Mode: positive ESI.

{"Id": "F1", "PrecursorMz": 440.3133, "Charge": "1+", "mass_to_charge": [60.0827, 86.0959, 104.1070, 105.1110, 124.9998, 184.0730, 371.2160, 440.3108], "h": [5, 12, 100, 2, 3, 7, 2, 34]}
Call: Likely formula C21H46NO6P ([M+H]+, ion C21H47NO6P+). Confidence 0.96.
Peak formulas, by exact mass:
86.0959 C5H12N+
104.1070 C5H14NO+
184.0730 C5H15NO4P+
440.3108 C21H47NO6P+ (precursor)

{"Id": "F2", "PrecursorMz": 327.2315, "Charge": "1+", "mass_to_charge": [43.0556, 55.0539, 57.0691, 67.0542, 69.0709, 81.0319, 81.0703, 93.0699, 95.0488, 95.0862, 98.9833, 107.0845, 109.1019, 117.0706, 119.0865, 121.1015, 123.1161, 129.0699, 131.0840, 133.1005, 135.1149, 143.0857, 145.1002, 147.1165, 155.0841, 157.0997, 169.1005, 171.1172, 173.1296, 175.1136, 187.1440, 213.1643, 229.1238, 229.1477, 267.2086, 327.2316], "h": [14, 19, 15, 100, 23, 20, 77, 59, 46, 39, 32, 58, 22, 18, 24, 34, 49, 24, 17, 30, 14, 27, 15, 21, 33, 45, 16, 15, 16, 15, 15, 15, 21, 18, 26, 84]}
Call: Composition C22H31O2+; not identified further. Confidence 0.98.
Peak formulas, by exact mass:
55.0539 C4H7+
57.0691 C4H9+
67.0542 C5H7+
81.0703 C6H9+
93.0699 C7H9+
95.0488 C6H7O+
95.0862 C7H11+
107.0845 C8H11+
109.1019 C8H13+
117.0706 C9H9+
121.1015 C9H13+
123.1161 C9H15+
129.0699 C10H9+ loss of C12H22O2
133.1005 C10H13+ loss of C12H18O2
143.0857 C11H11+ loss of C11H20O2
145.1002 C11H13+ loss of C11H18O2
147.1165 C11H15+ loss of C11H16O2
169.1005 C13H13+ loss of C9H18O2
171.1172 C13H15+ loss of C9H16O2
327.2316 C22H31O2+ (precursor)

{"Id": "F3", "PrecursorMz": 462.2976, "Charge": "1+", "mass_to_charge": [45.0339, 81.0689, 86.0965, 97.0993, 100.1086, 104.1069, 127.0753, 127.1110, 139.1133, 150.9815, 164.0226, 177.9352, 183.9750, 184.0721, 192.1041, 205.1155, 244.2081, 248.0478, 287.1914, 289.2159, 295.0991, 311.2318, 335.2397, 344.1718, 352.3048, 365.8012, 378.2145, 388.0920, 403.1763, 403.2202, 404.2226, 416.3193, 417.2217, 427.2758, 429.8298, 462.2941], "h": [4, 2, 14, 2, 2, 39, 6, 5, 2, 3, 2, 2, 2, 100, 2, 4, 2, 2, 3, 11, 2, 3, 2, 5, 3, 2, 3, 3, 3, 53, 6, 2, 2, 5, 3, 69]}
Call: Composition C23H45NO6P+; not identified further. Confidence 0.97.
Peak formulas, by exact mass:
86.0965 C5H12N+
104.1069 C5H14NO+
127.0753 C7H11O2+
127.1110 C8H15O+
184.0721 C5H15NO4P+
462.2941 C23H45NO6P+ (precursor)

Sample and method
Organism or sample type: Homo sapiens
Mass spectrometer: 6545 Q-TOF LC/MS
Study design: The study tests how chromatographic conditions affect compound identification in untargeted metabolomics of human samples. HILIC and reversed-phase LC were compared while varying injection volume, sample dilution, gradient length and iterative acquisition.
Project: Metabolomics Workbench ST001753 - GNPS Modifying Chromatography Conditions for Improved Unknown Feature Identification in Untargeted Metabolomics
